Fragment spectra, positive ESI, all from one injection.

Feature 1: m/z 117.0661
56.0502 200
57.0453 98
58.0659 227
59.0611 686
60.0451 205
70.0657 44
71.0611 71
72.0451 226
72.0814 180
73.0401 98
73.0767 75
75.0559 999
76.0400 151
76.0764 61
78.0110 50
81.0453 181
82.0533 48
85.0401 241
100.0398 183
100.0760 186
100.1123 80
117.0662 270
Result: C4H9N2O2+; most likely C4H8N2O2 as [M+H]+. No structure assigned. Observed at 10.2 min.
Fragment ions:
117.0662: C4H9N2O2+ (precursor)
100.0398: C4H6NO2+ loss of NH3
85.0401: C3H5N2O+ loss of CH4O
81.0453: C4H5N2+ loss of 2 H2O
76.0400: C2H6NO2+ loss of C2H3N
75.0559: C2H7N2O+ loss of C2H2O
73.0767: C3H9N2+ loss of CO2
73.0401: C2H5N2O+ loss of C2H4O
72.0451: C3H6NO+ loss of CH3NO
71.0611: C3H7N2+ loss of CH2O2
60.0451: C2H6NO+ loss of C2H3NO
59.0611: C2H7N2+ loss of C2H2O2
58.0659: C3H8N+ loss of CHNO2
57.0453: C2H5N2+ loss of C2H4O2
56.0502: C3H6N+ loss of CH3NO2
Chance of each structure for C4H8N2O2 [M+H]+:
CC(=O)NNC(C)=O 0.14
N-Acetylglycinamide, CC(=O)NCC(N)=O 0.04
not listed 0.82

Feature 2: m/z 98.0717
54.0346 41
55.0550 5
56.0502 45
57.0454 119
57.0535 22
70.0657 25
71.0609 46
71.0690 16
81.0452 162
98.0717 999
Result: Ion formula C4H8N3+; adduct and structure open. Observed at 10.5 min.
Fragment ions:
98.0717: C4H8N3+ (precursor)
81.0452: C4H5N2+ loss of NH3
71.0609: C3H7N2+ loss of HCN
57.0454: C2H5N2+ loss of C2H3N
56.0502: C3H6N+ loss of CH2N2
54.0346: C3H4N+ loss of CH4N2

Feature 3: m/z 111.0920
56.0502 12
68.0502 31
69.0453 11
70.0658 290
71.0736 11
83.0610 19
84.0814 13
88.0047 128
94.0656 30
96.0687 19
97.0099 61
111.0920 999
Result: Ion formula C6H11N2+; adduct and structure open. Observed at 10.3 min.
Fragment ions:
111.0920: C6H11N2+ (precursor)
94.0656: C6H8N+ loss of NH3
84.0814: C5H10N+ loss of HCN
83.0610: C4H7N2+ loss of C2H4
70.0658: C4H8N+ loss of C2H3N
68.0502: C4H6N+ loss of C2H5N
56.0502: C3H6N+ loss of C3H5N

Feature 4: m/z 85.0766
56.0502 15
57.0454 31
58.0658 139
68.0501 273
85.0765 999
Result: Ion formula C4H9N2+; adduct and structure open. Observed at 10.5 min.
Fragment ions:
85.0765: C4H9N2+ (precursor)
68.0501: C4H6N+ loss of NH3
58.0658: C3H8N+ loss of HCN
57.0454: C2H5N2+ loss of C2H4
56.0502: C3H6N+ loss of CH3N
Chance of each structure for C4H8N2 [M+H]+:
4-aminobutanenitrile, N#CCCCN 0.23
3,4-dihydro-2H-pyrrol-5-amine, NC1=NCCC1 0.04
not listed 0.73

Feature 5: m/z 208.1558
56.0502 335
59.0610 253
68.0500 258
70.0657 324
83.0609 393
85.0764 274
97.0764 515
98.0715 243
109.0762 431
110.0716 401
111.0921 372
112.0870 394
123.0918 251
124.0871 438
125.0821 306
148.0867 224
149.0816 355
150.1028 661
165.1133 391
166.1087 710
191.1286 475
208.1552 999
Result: Ion formula C10H18N5+; adduct and structure open. Observed at 10.4 min.
Fragment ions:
208.1552: C10H18N5+ (precursor)
166.1087: C7H12N5+ loss of C3H6
165.1133: C8H13N4+ loss of C2H5N
150.1028: C8H12N3+ loss of C2H6N2
148.0867: C8H10N3+ loss of C2H8N2
125.0821: C5H9N4+ loss of C5H9N
124.0871: C6H10N3+ loss of C4H8N2
123.0918: C7H11N2+ loss of C3H7N3
112.0870: C5H10N3+ loss of C5H8N2
111.0921: C6H11N2+ loss of C4H7N3
110.0716: C5H8N3+ loss of C5H10N2
109.0762: C6H9N2+ loss of C4H9N3
98.0715: C4H8N3+
97.0764: C5H9N2+
85.0764: C4H9N2+
83.0609: C4H7N2+
70.0657: C4H8N+
68.0500: C4H6N+
59.0610: C2H7N2+
56.0502: C3H6N+

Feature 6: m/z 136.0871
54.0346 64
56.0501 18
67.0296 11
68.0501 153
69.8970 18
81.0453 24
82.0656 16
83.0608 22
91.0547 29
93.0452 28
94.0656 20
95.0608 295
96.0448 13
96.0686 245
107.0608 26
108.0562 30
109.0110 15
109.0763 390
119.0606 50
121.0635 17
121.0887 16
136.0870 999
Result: Ion formula C7H10N3+; adduct and structure open. Observed at 10.3 min.
Fragment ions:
136.0870: C7H10N3+ (precursor)
119.0606: C7H7N2+ loss of NH3
109.0763: C6H9N2+ loss of HCN
108.0562: C5H6N3+ loss of C2H4
107.0608: C6H7N2+ loss of CH3N
95.0608: C5H7N2+ loss of C2H3N
94.0656: C6H8N+ loss of CH2N2
93.0452: C5H5N2+ loss of C2H5N
83.0608: C4H7N2+ loss of C3H3N
82.0656: C5H8N+ loss of C2H2N2
81.0453: C4H5N2+ loss of C3H5N
68.0501: C4H6N+ loss of C3H4N2
56.0501: C3H6N+ loss of C4H4N2
54.0346: C3H4N+ loss of C4H6N2

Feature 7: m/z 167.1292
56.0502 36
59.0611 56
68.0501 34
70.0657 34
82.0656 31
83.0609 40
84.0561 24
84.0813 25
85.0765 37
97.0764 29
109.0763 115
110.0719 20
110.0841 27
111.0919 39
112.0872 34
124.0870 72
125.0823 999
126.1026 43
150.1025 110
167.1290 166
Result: Ion formula C8H15N4+; adduct and structure open. Observed at 10.2 min.
Fragment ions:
167.1290: C8H15N4+ (precursor)
150.1025: C8H12N3+ loss of NH3
126.1026: C6H12N3+ loss of C2H3N
125.0823: C5H9N4+ loss of C3H6
124.0870: C6H10N3+ loss of C2H5N
109.0763: C6H9N2+ loss of C2H6N2
83.0609: C4H7N2+ loss of C4H8N2
59.0611: C2H7N2+

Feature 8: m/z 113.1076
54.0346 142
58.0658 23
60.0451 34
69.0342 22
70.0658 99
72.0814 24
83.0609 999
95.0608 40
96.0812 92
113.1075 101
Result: C6H13N2+; most likely C6H12N2 as [M+H]+. No structure assigned. Observed at 10.3 min.
Fragment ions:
113.1075: C6H13N2+ (precursor)
96.0812: C6H10N+ loss of NH3
83.0609: C4H7N2+ loss of C2H6
70.0658: C4H8N+ loss of C2H5N
54.0346: C3H4N+ loss of C3H9N

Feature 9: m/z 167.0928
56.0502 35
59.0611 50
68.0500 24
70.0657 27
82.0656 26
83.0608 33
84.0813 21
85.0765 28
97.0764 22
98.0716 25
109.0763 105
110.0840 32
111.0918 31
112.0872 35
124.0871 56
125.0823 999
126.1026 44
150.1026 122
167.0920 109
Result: C7H11N4O+; most likely C7H10N4O as [M+H]+. No structure assigned. Observed at 10.5 min.
Fragment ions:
167.0920: C7H11N4O+ (precursor)
125.0823: C5H9N4+ loss of C2H2O
124.0871: C6H10N3+ loss of HNCO
109.0763: C6H9N2+ loss of CH2N2O
59.0611: C2H7N2+
Chance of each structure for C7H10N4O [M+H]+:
CC(=O)Nc1nc(C)nc(C)n1 (in silico) 0.09
CC(=O)Nc1nnc(C)c(C)n1 (in silico) 0.05
N-(4-amino-2-methylpyrimidin-5-yl)acetamide, CC(=O)Nc1cnc(C)nc1N 0.04
not listed 0.82

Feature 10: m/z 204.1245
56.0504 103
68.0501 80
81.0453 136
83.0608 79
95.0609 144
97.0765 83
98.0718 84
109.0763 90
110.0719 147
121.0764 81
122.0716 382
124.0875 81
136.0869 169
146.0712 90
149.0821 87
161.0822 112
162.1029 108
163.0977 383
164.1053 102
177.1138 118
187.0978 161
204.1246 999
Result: Ion formula C10H14N5+; adduct and structure open. Observed at 10.3 min.
Fragment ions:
204.1246: C10H14N5+ (precursor)
187.0978: C10H11N4+ loss of NH3
164.1053: C8H12N4+•
163.0977: C8H11N4+ loss of C2H3N
162.1029: C9H12N3+ loss of CH2N2
161.0822: C8H9N4+ loss of C2H5N
149.0821: C7H9N4+ loss of C3H5N
146.0712: C8H8N3+ loss of C2H6N2
136.0869: C7H10N3+ loss of C3H4N2
124.0875: C6H10N3+ loss of C4H4N2
122.0716: C6H8N3+ loss of C4H6N2
121.0764: C7H9N2+ loss of C3H5N3
110.0719: C5H8N3+ loss of C5H6N2
109.0763: C6H9N2+ loss of C4H5N3
98.0718: C4H8N3+
97.0765: C5H9N2+
95.0609: C5H7N2+
83.0608: C4H7N2+
81.0453: C4H5N2+
68.0501: C4H6N+
56.0504: C3H6N+

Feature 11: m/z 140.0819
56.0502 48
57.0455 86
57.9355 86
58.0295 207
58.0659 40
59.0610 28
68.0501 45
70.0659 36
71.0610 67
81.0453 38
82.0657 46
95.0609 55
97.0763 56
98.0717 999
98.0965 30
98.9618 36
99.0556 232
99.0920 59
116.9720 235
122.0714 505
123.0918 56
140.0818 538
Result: Ion formula C6H10N3O+; adduct and structure open. Observed at 10.4 min.
Fragment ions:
140.0818: C6H10N3O+ (precursor)
122.0714: C6H8N3+ loss of H2O
99.0556: C4H7N2O+ loss of C2H3N
98.0717: C4H8N3+ loss of C2H2O
97.0763: C5H9N2+ loss of HNCO
95.0609: C5H7N2+ loss of CH3NO
82.0657: C5H8N+ loss of CH2N2O
71.0610: C3H7N2+ loss of C3H3NO
68.0501: C4H6N+ loss of C2H4N2O
58.0659: C3H8N+ loss of C3H2N2O
58.0295: C2H4NO+ loss of C4H6N2
57.0455: C2H5N2+ loss of C4H5NO
56.0502: C3H6N+ loss of C3H4N2O

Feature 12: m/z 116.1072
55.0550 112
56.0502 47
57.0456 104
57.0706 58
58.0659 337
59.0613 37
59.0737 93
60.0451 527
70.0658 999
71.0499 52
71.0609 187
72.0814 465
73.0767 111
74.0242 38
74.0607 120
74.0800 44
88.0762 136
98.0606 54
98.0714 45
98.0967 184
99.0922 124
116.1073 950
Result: Ion formula C6H14NO+; adduct and structure open. Observed at 10.5 min.
Fragment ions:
116.1073: C6H14NO+ (precursor)
98.0967: C6H12N+ loss of H2O
88.0762: C4H10NO+ loss of C2H4
74.0607: C3H8NO+ loss of C3H6
72.0814: C4H10N+ loss of C2H4O
71.0499: C4H7O+ loss of C2H7N
70.0658: C4H8N+ loss of C2H6O
60.0451: C2H6NO+ loss of C4H8
58.0659: C3H8N+ loss of C3H6O
57.0706: C4H9+ loss of C2H5NO
56.0502: C3H6N+ loss of C3H8O
55.0550: C4H7+ loss of C2H7NO

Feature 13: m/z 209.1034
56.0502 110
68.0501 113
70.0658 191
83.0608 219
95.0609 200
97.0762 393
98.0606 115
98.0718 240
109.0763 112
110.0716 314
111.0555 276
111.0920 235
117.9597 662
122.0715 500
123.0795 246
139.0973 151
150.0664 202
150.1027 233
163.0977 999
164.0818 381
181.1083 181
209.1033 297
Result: Ion formula C9H13N4O2+; adduct and structure open. Observed at 10.3 min.
Fragment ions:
209.1033: C9H13N4O2+ (precursor)
181.1083: C8H13N4O+ loss of CO
164.0818: C8H10N3O+ loss of CH3NO
163.0977: C8H11N4+ loss of CH2O2
150.1027: C8H12N3+ loss of CHNO2
150.0664: C7H8N3O+ loss of C2H5NO
139.0973: C6H11N4+ loss of C3H2O2
123.0795: C6H9N3+•
122.0715: C6H8N3+ loss of C3H5NO2
111.0920: C6H11N2+ loss of C3H2N2O2
111.0555: C5H7N2O+ loss of C4H6N2O
110.0716: C5H8N3+ loss of C4H5NO2
109.0763: C6H9N2+
98.0718: C4H8N3+
98.0606: C5H8NO+
97.0762: C5H9N2+
95.0609: C5H7N2+
83.0608: C4H7N2+
70.0658: C4H8N+
68.0501: C4H6N+
56.0502: C3H6N+
Chance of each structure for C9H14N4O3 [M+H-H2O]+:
Carnosine, NCCC(=O)NC(Cc1cnc[nH]1)C(=O)O 0.22
not listed 0.78

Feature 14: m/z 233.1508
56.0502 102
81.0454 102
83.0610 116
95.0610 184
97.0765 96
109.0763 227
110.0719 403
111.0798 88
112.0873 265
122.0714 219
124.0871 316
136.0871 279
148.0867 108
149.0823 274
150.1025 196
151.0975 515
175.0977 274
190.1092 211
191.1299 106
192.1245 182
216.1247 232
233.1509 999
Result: Ion formula C11H17N6+; adduct and structure open. This ion alone may not settle the call. Observed at 10.5 min.
Fragment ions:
233.1509: C11H17N6+ (precursor)
216.1247: C11H14N5+ loss of NH3
192.1245: C9H14N5+ loss of C2H3N
191.1299: C10H15N4+ loss of CH2N2
190.1092: C9H12N5+ loss of C2H5N
175.0977: C9H11N4+ loss of C2H6N2
151.0975: C7H11N4+ loss of C4H6N2
150.1025: C8H12N3+ loss of C3H5N3
149.0823: C7H9N4+ loss of C4H8N2
148.0867: C8H10N3+ loss of C3H7N3
136.0871: C7H10N3+ loss of C4H7N3
124.0871: C6H10N3+
122.0714: C6H8N3+
112.0873: C5H10N3+
110.0719: C5H8N3+
109.0763: C6H9N2+
97.0765: C5H9N2+
95.0610: C5H7N2+
83.0610: C4H7N2+
81.0454: C4H5N2+
56.0502: C3H6N+

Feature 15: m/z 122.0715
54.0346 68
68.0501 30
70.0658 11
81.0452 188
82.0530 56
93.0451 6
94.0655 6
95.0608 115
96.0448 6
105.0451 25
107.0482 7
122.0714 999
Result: Ion formula C6H8N3+; adduct and structure open. Observed at 10.2 min.
Fragment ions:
122.0714: C6H8N3+ (precursor)
105.0451: C6H5N2+ loss of NH3
95.0608: C5H7N2+ loss of HCN
81.0452: C4H5N2+ loss of C2H3N
68.0501: C4H6N+ loss of C2H2N2
54.0346: C3H4N+ loss of C3H4N2

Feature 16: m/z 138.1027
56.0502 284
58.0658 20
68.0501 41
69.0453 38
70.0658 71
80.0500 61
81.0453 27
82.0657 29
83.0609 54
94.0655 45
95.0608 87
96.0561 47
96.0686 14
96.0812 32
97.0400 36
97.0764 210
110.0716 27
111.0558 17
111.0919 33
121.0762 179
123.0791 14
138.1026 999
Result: Ion formula C7H12N3+; adduct and structure open. Observed at 10.3 min.
Fragment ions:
138.1026: C7H12N3+ (precursor)
121.0762: C7H9N2+ loss of NH3
111.0919: C6H11N2+ loss of HCN
110.0716: C5H8N3+ loss of C2H4
97.0764: C5H9N2+ loss of C2H3N
96.0812: C6H10N+ loss of CH2N2
96.0561: C4H6N3+ loss of C3H6
95.0608: C5H7N2+ loss of C2H5N
94.0655: C6H8N+ loss of CH4N2
83.0609: C4H7N2+ loss of C3H5N
82.0657: C5H8N+ loss of C2H4N2
81.0453: C4H5N2+ loss of C3H7N
80.0500: C5H6N+ loss of C2H6N2
70.0658: C4H8N+ loss of C3H4N2
69.0453: C3H5N2+ loss of C4H7N
68.0501: C4H6N+ loss of C3H6N2
58.0658: C3H8N+ loss of C4H4N2
56.0502: C3H6N+ loss of C4H6N2

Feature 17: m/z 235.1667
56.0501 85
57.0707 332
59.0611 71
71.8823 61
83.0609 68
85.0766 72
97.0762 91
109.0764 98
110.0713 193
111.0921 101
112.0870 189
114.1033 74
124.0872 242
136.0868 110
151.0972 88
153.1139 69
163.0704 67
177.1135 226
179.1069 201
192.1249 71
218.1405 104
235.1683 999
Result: Ion formula C11H19N6+; adduct and structure open. This ion alone may not settle the call. Observed at 10.5 min.
Fragment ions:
235.1683: C11H19N6+ (precursor)
218.1405: C11H16N5+ loss of NH3
192.1249: C9H14N5+ loss of C2H5N
153.1139: C7H13N4+ loss of C4H6N2
136.0868: C7H10N3+ loss of C4H9N3
124.0872: C6H10N3+
114.1033: C5H12N3+
112.0870: C5H10N3+
111.0921: C6H11N2+
110.0713: C5H8N3+
109.0764: C6H9N2+
97.0762: C5H9N2+
85.0766: C4H9N2+
83.0609: C4H7N2+
59.0611: C2H7N2+
57.0707: C4H9+
56.0501: C3H6N+

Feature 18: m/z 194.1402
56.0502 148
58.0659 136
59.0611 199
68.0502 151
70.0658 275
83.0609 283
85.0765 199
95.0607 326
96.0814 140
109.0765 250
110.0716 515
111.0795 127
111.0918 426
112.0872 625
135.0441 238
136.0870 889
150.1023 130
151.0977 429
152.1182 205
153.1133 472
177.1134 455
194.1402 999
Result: Ion formula C9H16N5+; adduct and structure open. Observed at 10.4 min.
Fragment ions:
194.1402: C9H16N5+ (precursor)
153.1133: C7H13N4+ loss of C2H3N
152.1182: C8H14N3+ loss of CH2N2
151.0977: C7H11N4+ loss of C2H5N
150.1023: C8H12N3+ loss of CH4N2
136.0870: C7H10N3+ loss of C2H6N2
112.0872: C5H10N3+ loss of C4H6N2
111.0918: C6H11N2+ loss of C3H5N3
110.0716: C5H8N3+ loss of C4H8N2
109.0765: C6H9N2+ loss of C3H7N3
96.0814: C6H10N+ loss of C3H6N4
95.0607: C5H7N2+ loss of C4H9N3
85.0765: C4H9N2+
83.0609: C4H7N2+
70.0658: C4H8N+
68.0502: C4H6N+
59.0611: C2H7N2+
58.0659: C3H8N+
56.0502: C3H6N+

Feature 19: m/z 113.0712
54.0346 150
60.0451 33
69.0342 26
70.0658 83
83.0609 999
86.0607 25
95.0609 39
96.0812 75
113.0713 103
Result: Ion formula C5H9N2O+; adduct and structure open. Observed at 10.2 min.
Fragment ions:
113.0713: C5H9N2O+ (precursor)
83.0609: C4H7N2+ loss of CH2O
70.0658: C4H8N+ loss of HNCO
54.0346: C3H4N+ loss of C2H5NO
Chance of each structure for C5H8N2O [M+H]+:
2H-pyrimidin-1-ylmethanol, OCN1C=CC=NC1 0.24
N#CCCN1COC1 (in silico) 0.03
not listed 0.73

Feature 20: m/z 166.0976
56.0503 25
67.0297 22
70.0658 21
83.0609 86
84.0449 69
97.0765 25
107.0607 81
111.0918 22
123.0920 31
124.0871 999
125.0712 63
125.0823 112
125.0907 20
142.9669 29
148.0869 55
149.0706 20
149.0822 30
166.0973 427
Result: C8H12N3O+; most likely C8H11N3O as [M+H]+. No structure assigned. Observed at 10.3 min.
Fragment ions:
166.0973: C8H12N3O+ (precursor)
148.0869: C8H10N3+ loss of H2O
125.0712: C6H9N2O+ loss of C2H3N
124.0871: C6H10N3+ loss of C2H2O
107.0607: C6H7N2+ loss of C2H5NO
84.0449: C4H6NO+ loss of C4H6N2
83.0609: C4H7N2+ loss of C4H5NO
Chance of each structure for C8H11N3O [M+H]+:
N-(2,5-dimethylpyrimidin-4-yl)acetamide, CC(=O)Nc1nc(C)ncc1C (in silico) 0.09
CC(=O)Nc1cnc(C)nc1C (in silico) 0.04
CC(=O)Nc1nc(C)cnc1C (in silico) 0.04
not listed 0.83

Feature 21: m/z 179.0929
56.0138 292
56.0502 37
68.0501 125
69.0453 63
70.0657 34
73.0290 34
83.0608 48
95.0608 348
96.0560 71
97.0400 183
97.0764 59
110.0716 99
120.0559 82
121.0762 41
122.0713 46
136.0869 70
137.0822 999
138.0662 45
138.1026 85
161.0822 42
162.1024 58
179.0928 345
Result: Ion formula C8H11N4O+; adduct and structure open. Observed at 10.3 min.
Fragment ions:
179.0928: C8H11N4O+ (precursor)
161.0822: C8H9N4+ loss of H2O
138.0662: C6H8N3O+ loss of C2H3N
137.0822: C6H9N4+ loss of C2H2O
136.0869: C7H10N3+ loss of HNCO
122.0713: C6H8N3+ loss of C2H3NO
121.0762: C7H9N2+ loss of CH2N2O
120.0559: C6H6N3+ loss of C2H5NO
110.0716: C5H8N3+ loss of C3H3NO
97.0764: C5H9N2+ loss of C3H2N2O
97.0400: C4H5N2O+ loss of C4H6N2
96.0560: C4H6N3+ loss of C4H5NO
95.0608: C5H7N2+ loss of C3H4N2O
83.0608: C4H7N2+ loss of C4H4N2O
69.0453: C3H5N2+
68.0501: C4H6N+
56.0138: C2H2NO+

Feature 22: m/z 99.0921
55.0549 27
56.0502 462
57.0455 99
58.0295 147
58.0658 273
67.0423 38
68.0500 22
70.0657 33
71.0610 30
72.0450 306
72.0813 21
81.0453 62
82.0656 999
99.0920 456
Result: Ion formula C5H11N2+; adduct and structure open. Observed at 10.5 min.
Fragment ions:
99.0920: C5H11N2+ (precursor)
82.0656: C5H8N+ loss of NH3
58.0658: C3H8N+ loss of C2H3N
57.0455: C2H5N2+ loss of C3H6
56.0502: C3H6N+ loss of C2H5N

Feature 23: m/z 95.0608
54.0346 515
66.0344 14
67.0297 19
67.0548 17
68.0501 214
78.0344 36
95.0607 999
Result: Ion formula C5H7N2+; adduct and structure open. Observed at 10.2 min.
Fragment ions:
95.0607: C5H7N2+ (precursor)
78.0344: C5H4N+ loss of NH3
68.0501: C4H6N+ loss of HCN
54.0346: C3H4N+ loss of C2H3N

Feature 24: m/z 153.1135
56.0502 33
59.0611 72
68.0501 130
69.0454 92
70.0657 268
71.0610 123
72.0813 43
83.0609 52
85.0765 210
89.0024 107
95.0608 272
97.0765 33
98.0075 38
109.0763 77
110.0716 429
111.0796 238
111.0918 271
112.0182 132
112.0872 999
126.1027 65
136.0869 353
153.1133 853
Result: Ion formula C7H13N4+; adduct and structure open. Observed at 10.2 min.
Fragment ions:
153.1133: C7H13N4+ (precursor)
136.0869: C7H10N3+ loss of NH3
126.1027: C6H12N3+ loss of HCN
112.0872: C5H10N3+ loss of C2H3N
111.0918: C6H11N2+ loss of CH2N2
110.0716: C5H8N3+ loss of C2H5N
109.0763: C6H9N2+ loss of CH4N2
95.0608: C5H7N2+ loss of C2H6N2
85.0765: C4H9N2+ loss of C3H4N2
83.0609: C4H7N2+ loss of C3H6N2
72.0813: C4H10N+ loss of C3H3N3
71.0610: C3H7N2+ loss of C4H6N2
70.0657: C4H8N+ loss of C3H5N3
69.0454: C3H5N2+ loss of C4H8N2
68.0501: C4H6N+ loss of C3H7N3
59.0611: C2H7N2+ loss of C5H6N2

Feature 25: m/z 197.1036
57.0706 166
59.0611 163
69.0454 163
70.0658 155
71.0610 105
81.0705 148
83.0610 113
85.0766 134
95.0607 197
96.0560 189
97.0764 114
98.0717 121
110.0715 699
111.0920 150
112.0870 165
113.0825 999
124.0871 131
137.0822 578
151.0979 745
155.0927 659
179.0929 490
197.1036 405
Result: Best ion formula, uncertain: C8H13N4O2+. Observed at 10.4 min.
Fragment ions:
197.1036: C8H13N4O2+ (precursor)
179.0929: C8H11N4O+ loss of H2O
155.0927: C6H11N4O+ loss of C2H2O
151.0979: C7H11N4+ loss of CH2O2
137.0822: C6H9N4+ loss of C2H4O2
124.0871: C6H10N3+ loss of C2H3NO2
113.0825: C4H9N4+ loss of C4H4O2
112.0870: C5H10N3+ loss of C3H3NO2
111.0920: C6H11N2+ loss of C2H2N2O2
110.0715: C5H8N3+ loss of C3H5NO2
98.0717: C4H8N3+ loss of C4H5NO2
97.0764: C5H9N2+
96.0560: C4H6N3+
95.0607: C5H7N2+
85.0766: C4H9N2+
83.0610: C4H7N2+
81.0705: C6H9+
71.0610: C3H7N2+
70.0658: C4H8N+
69.0454: C3H5N2+
59.0611: C2H7N2+
57.0706: C4H9+

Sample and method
MS platform: Q Exactive
Study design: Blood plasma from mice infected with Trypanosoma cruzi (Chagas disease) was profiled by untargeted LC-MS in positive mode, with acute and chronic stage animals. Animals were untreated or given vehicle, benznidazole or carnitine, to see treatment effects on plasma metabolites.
Method: polar C18, positive mode, Q Exactive
Run type: blank
Project: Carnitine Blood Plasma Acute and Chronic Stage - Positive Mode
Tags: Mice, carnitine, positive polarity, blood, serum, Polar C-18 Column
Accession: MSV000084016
